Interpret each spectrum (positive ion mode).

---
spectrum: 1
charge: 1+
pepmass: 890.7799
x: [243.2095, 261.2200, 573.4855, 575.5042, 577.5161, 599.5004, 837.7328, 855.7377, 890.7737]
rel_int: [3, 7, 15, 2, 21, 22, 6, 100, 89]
ion: [null, "C18H29O+", "C37H65O4+", null, "C37H69O4+", null, "C55H97O5+ loss of 2 H2O + NH3", "C55H99O6+ loss of H2O + NH3", "C55H104NO7+ precursor"]
-> C55H104NO7+; most likely C55H100O7 as [M+NH4]+. No structure assigned. Likely class: Glycerolipids. tR 559 s.

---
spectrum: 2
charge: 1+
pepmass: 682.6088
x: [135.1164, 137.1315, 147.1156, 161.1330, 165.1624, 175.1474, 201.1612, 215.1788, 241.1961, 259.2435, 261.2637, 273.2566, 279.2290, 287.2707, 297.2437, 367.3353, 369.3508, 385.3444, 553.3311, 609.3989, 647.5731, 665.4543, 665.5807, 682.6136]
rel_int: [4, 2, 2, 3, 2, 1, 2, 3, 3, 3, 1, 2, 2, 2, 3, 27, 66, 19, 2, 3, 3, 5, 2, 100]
ion: ["C10H15+", null, null, "C12H17+", null, null, null, "C16H23+", null, null, null, null, null, null, null, "C27H43+", "C27H45+", "C27H45O+", null, null, "C45H75O2+ loss of H2O + NH3", null, null, "C45H80NO3+ precursor"]
-> [M+NH4]+ of CE 18:2;O, C45H76O3. tR 593 s.

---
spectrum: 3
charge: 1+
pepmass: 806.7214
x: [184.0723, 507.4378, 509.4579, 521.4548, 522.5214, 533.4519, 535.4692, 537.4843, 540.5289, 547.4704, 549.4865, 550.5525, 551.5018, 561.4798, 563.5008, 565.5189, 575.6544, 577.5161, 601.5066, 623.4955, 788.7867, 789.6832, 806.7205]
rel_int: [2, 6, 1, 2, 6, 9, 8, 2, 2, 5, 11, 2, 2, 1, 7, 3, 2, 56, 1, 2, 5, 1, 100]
ion: [null, "C32H59O4+", null, null, "C34H68NO2+", "C34H61O4+", "C34H63O4+", "C34H65O4+", null, "C35H63O4+", "C35H65O4+", null, null, null, "C36H67O4+", "C36H69O4+", null, "C37H69O4+", null, null, null, null, "C50H96NO6+ precursor"]
-> C50H96NO6+; most likely C50H92O6 as [M+NH4]+. No structure assigned. Likely class: Glycerolipids. tR 604 s.

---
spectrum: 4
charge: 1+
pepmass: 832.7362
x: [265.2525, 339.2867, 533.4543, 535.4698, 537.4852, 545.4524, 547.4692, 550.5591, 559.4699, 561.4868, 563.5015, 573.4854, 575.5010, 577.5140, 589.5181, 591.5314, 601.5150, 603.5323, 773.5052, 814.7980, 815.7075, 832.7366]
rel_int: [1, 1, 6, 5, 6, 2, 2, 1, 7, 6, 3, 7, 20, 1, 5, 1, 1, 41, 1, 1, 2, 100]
ion: [null, null, "C34H61O4+", "C34H63O4+", "C34H65O4+", "C35H61O4+", "C35H63O4+", null, "C36H63O4+", "C36H65O4+", "C36H67O4+", "C37H65O4+", "C37H67O4+", null, "C38H69O4+", null, null, "C39H71O4+", null, null, "C52H95O6+ loss of NH3", "C52H98NO6+ precursor"]
-> Tentative composition C52H98NO6+. tR 604 s.

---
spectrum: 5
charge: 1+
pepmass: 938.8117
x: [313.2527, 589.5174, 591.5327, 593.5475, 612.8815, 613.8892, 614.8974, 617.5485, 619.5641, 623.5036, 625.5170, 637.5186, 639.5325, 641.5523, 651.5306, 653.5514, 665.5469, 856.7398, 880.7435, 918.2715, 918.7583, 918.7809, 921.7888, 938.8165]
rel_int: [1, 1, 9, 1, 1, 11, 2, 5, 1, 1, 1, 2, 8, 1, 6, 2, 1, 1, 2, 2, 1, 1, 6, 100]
ion: ["C22H33O+", "C38H69O4+", "C38H71O4+", "C38H73O4+", null, null, null, "C40H73O4+", "C40H75O4+", "C41H67O4+", "C41H69O4+", "C42H69O4+", "C42H71O4+", "C42H73O4+", "C43H71O4+", "C43H73O4+", "C44H73O4+", "C54H98NO6+ loss of C6H10", "C57H100O6+•", null, null, null, "C60H105O6+ loss of NH3", "C60H108NO6+ precursor"]
-> triacylglycerol; TG 57:6; C60H104O6; [M+NH4]+. tR 630 s.

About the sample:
Species: Ovis aries
Treatment: gestational BPA
Material: plasma
Dose: medium
Study: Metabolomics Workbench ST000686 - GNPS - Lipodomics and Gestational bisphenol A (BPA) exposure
